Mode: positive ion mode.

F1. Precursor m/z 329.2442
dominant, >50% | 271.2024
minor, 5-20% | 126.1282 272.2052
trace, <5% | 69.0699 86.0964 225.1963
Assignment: Likely formula C17H32N2O4 ([M+H]+, ion C17H33N2O4+). It comes off at 464 s.
Annotated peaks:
271.2024 C14H27N2O3+ loss of C3H6O
225.1963 C13H25N2O+
126.1282 C8H16N+
86.0964 C5H12N+
69.0699 C5H9+

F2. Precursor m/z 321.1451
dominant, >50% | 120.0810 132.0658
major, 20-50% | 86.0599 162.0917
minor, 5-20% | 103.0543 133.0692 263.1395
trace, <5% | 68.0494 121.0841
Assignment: Level 3: related to the [M+H]+ ion of acetyl-phenylalanylvaline, CC(=O)NC(Cc1ccccc1)C(=O)NC(C(=O)O)C(C)C, with +O -H2 (+13.9793 Da). 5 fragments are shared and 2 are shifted. That gives C16H20N2O5 ([M+H]+). Likely change: CH2 oxidized to a carbonyl. Treat the relationship as a lead only. It comes off at 465 s.
Annotated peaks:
162.0917 C10H12NO+
132.0658 C5H10NO3+
120.0810 C8H10N+
103.0543 C8H7+
86.0599 C4H8NO+

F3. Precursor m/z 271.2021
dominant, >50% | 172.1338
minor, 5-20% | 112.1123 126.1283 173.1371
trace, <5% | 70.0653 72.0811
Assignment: Likely formula C14H26N2O3 ([M+H]+, ion C14H27N2O3+). It comes off at 478 s.
Annotated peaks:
172.1338 C9H18NO2+ loss of C5H9NO
126.1283 C8H16N+
112.1123 C7H14N+
72.0811 C4H10N+
70.0653 C4H8N+

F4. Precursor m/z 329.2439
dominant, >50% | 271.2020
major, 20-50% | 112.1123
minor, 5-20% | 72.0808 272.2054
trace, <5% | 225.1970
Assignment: Likely formula C17H32N2O4 ([M+H]+, ion C17H33N2O4+). It comes off at 490 s.
Annotated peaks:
271.2020 C14H27N2O3+ loss of C3H6O
225.1970 C13H25N2O+
112.1123 C7H14N+
72.0808 C4H10N+

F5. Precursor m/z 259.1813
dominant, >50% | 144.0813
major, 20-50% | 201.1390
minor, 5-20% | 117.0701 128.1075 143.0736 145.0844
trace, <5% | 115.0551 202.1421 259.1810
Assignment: Likely formula C16H22N2O ([M+H]+, ion C16H23N2O+). It comes off at 498 s.
Candidates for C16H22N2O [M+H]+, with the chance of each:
CC(=O)CC(C)(C)NCCc1c[nH]c2ccccc12 (in silico) (0.13)
other (0.87)
Annotated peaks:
259.1810 C16H23N2O+ (precursor)
201.1390 C13H17N2+ loss of C3H6O
144.0813 C10H10N+
128.1075 C7H14NO+
117.0701 C9H9+
115.0551 C9H7+

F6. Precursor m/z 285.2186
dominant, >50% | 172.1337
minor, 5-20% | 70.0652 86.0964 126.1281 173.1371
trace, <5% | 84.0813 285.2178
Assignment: Likely formula C15H28N2O3 ([M+H]+, ion C15H29N2O3+). It comes off at 518 s.
Annotated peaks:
285.2178 C15H29N2O3+ (precursor)
172.1337 C9H18NO2+
126.1281 C8H16N+
86.0964 C5H12N+
84.0813 C5H10N+
70.0652 C4H8N+

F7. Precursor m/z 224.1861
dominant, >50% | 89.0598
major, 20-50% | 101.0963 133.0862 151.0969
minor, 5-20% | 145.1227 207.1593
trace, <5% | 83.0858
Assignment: Best structure, with high confidence: Triethylene glycol monobutyl ether, CCCCOCCOCCOCCO (C10H22O4, [M+NH4]+). It comes off at 552 s.
Candidates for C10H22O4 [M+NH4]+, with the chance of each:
Triethylene glycol monobutyl ether, CCCCOCCOCCOCCO (0.97)
other (0.03)
Annotated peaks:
207.1593 C10H23O4+ loss of NH3
151.0969 C6H15O4+ from *OCCOCCOCCO
145.1227 C8H17O2+ from *CCOCCOCCCC
101.0963 C6H13O+ from *CCOCCCC
89.0598 C4H9O2+ from *CCOCCO
83.0858 C6H11+

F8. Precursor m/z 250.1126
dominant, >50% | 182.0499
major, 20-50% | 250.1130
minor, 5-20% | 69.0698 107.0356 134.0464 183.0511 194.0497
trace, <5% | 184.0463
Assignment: The ion is C11H16N5S+. It comes off at 678 s.
Annotated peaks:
250.1130 C11H16N5S+ (precursor)
194.0497 C7H8N5S+ loss of C4H8
182.0499 C6H8N5S+ loss of C5H8
134.0464 C5H4N5+
107.0356 C4H3N4+
69.0698 C5H9+

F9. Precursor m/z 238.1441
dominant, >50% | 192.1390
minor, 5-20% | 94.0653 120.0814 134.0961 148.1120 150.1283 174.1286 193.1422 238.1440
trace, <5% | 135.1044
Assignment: Likely formula C13H19NO3 ([M+H]+, ion C13H20NO3+). It comes off at 681 s.
Annotated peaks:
238.1440 C13H20NO3+ (precursor)
192.1390 C12H18NO+ loss of CH2O2
174.1286 C12H16N+ loss of CH2O2 + H2O
150.1283 C10H16N+ loss of C3H4O3
148.1120 C10H14N+ loss of C3H6O3
134.0961 C9H12N+
120.0814 C8H10N+
94.0653 C6H8N+

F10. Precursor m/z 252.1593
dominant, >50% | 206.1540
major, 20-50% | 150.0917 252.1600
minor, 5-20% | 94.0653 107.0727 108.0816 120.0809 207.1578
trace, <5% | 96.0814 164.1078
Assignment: Likely formula C14H21NO3 ([M+H]+, ion C14H22NO3+). It comes off at 729 s.
Annotated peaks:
252.1600 C14H22NO3+ (precursor)
206.1540 C13H20NO+ loss of CH2O2
164.1078 C10H14NO+ loss of C4H8O2
150.0917 C9H12NO+
120.0809 C8H10N+
108.0816 C7H10N+
96.0814 C6H10N+
94.0653 C6H8N+

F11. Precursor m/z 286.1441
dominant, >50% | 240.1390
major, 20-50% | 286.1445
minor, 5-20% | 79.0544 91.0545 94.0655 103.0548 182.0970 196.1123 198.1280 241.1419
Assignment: Likely formula C17H19NO3 ([M+H]+, ion C17H20NO3+). It comes off at 740 s.
Annotated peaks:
286.1445 C17H20NO3+ (precursor)
240.1390 C16H18NO+ loss of CH2O2
198.1280 C14H16N+ loss of C3H4O3
196.1123 C14H14N+ loss of C3H6O3
182.0970 C13H12N+
103.0548 C8H7+
94.0655 C6H8N+
91.0545 C7H7+
79.0544 C6H7+

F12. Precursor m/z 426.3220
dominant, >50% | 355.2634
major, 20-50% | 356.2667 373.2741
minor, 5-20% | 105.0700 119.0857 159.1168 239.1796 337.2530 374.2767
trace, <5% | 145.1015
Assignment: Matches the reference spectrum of cholic acid. Formula C24H40O5, ion [M+NH4]+, structure OC1CCC2(C)C(C1)CC(O)C1C2CC(O)C2(C)C(C(C)CCC(=O)O)CCC12. It comes off at 778 s.
Annotated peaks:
373.2741 C24H37O3+ loss of 2 H2O + NH3
355.2634 C24H35O2+ loss of H9NO3
337.2530 C24H33O+ loss of H11NO4
159.1168 C12H15+
145.1015 C11H13+
119.0857 C9H11+
105.0700 C8H9+

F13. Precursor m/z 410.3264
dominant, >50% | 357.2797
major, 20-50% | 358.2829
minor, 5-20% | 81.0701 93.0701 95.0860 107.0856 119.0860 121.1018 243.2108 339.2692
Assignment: [M+NH4]+ of Deoxycholic acid (C24H40O4); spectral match. CC(CCC(=O)O)C1CCC2C3CCC4CC(O)CCC4(C)C3CC(O)C12C Ambiguous: ChenoDeoxyCholic acid (CC(CCC(=O)O)C1CCC2C3C(O)CC4CC(O)CCC4(C)C3CCC12C) fits too. It comes off at 879 s.
Annotated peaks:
357.2797 C24H37O2+ loss of 2 H2O + NH3
339.2692 C24H35O+ loss of H9NO3
121.1018 C9H13+
119.0860 C9H11+
107.0856 C8H11+
95.0860 C7H11+
93.0701 C7H9+
81.0701 C6H9+

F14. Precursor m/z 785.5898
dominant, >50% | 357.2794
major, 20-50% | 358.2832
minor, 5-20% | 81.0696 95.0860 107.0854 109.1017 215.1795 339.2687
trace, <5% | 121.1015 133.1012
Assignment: The ion is C48H81O8+. Class: Steroids and steroid derivatives. It comes off at 879 s.
Candidates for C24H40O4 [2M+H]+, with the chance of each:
Deoxycholic acid, CC(CCC(=O)O)C1CCC2C3CCC4CC(O)CCC4(C)C3CC(O)C12C (0.30)
ChenoDeoxyCholic acid, CC(CCC(=O)O)C1CCC2C3C(O)CC4CC(O)CCC4(C)C3CCC12C (0.14)
Hyodeoxycholic acid, CC(CCC(=O)O)C1CCC2C3CC(O)C4CC(O)CCC4(C)C3CCC12C (0.07)
1beta,3alpha-Dihydroxy-5beta-cholan-24-oic Acid, CC(CCC(=O)O)C1CCC2C3CCC4CC(O)CC(O)C4(C)C3CCC12C (0.04)
CC(CCC(=O)O)C1CCC2C3CCC4CC(O)CCC4(C)C3C(O)CC12C (0.04)
other (0.41)
Annotated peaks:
357.2794 C24H37O2+
339.2687 C24H35O+
215.1795 C16H23+
133.1012 C10H13+
121.1015 C9H13+
109.1017 C8H13+
107.0854 C8H11+
95.0860 C7H11+
81.0696 C6H9+

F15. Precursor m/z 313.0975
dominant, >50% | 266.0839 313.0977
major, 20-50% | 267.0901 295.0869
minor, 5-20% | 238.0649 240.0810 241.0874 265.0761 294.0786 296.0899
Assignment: Likely formula C20H12N2O2 ([M+H]+, ion C20H13N2O2+). It comes off at 938 s.
Candidates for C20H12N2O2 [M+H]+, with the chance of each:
5,8-dihydroquinolino[4,3-b]acridine-6,13-dione, O=c1c2ccccc2[nH]c2cc3c(=O)[nH]c4ccccc4c3cc12 (0.19)
5,12-dihydroquinolino[4,3-j]phenanthridine-6,13-dione, O=c1[nH]c2ccccc2c2cc3c(=O)[nH]c4ccccc4c3cc12 (0.13)
O=c1[nH]c2ccccc2c2c1c(=O)[nH]c1c3ccccc3ccc12 (0.10)
Quinacridone, O=c1c2ccccc2[nH]c2cc3c(=O)c4ccccc4[nH]c3cc12 (0.07)
5,13-dihydroquinolino[2,3-a]acridine-8,14-dione, O=c1c2ccccc2[nH]c2c1ccc1[nH]c3ccccc3c(=O)c12 (0.04)
other (0.47)
Annotated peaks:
313.0977 C20H13N2O2+ (precursor)
295.0869 C20H11N2O+ loss of H2O
266.0839 C19H10N2+•
240.0810 C18H10N+ loss of C2H3NO2

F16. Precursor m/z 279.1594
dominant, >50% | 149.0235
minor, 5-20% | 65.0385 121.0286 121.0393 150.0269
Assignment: Likely formula C16H22O4 ([M+H]+, ion C16H23O4+). It comes off at 963 s.
Annotated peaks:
149.0235 C8H5O3+
121.0286 C7H5O2+
65.0385 C5H5+

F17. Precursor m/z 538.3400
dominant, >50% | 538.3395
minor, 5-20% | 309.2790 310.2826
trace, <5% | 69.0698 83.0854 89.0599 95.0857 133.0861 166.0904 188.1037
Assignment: No annotation. It comes off at 1197 s.

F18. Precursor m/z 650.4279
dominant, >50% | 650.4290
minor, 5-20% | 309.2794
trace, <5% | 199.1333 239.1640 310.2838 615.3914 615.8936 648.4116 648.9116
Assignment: No annotation. It comes off at 1249 s.

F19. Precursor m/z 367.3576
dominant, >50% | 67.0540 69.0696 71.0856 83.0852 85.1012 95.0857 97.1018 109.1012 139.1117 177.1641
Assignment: The ion is C24H47O2+. It comes off at 1252 s.
Annotated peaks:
177.1641 C13H21+
139.1117 C9H15O+
109.1012 C8H13+
97.1018 C7H13+
95.0857 C7H11+
85.1012 C6H13+
83.0852 C6H11+
71.0856 C5H11+
69.0696 C5H9+
67.0540 C5H7+

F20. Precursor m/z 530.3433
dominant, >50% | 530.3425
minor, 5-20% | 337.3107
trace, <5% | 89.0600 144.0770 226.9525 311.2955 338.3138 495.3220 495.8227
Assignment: No annotation. It comes off at 1279 s.

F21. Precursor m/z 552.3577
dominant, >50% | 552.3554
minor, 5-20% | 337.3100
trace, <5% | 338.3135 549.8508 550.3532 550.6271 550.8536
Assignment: No confident match or formula. It comes off at 1285 s.

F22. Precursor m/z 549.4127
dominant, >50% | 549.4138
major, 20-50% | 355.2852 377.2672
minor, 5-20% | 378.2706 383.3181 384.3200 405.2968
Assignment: Likely formula C31H58O6 ([M+Na]+, ion C31H58NaO6+). It comes off at 1380 s.
Annotated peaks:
549.4138 C31H58NaO6+ (precursor)
405.2968 C23H42NaO4+
383.3181 C23H43O4+
377.2672 C21H38NaO4+
355.2852 C21H39O4+

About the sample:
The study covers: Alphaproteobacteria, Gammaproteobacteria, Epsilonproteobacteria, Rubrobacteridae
MS platform: maXis
Extract: acetone extract of biomass
Method: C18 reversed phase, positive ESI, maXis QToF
Material: bacterial cells
Title: A metabolomics toolbox to assess and compare the metabolic potential of unexplored recalcitrant bacteria
Repository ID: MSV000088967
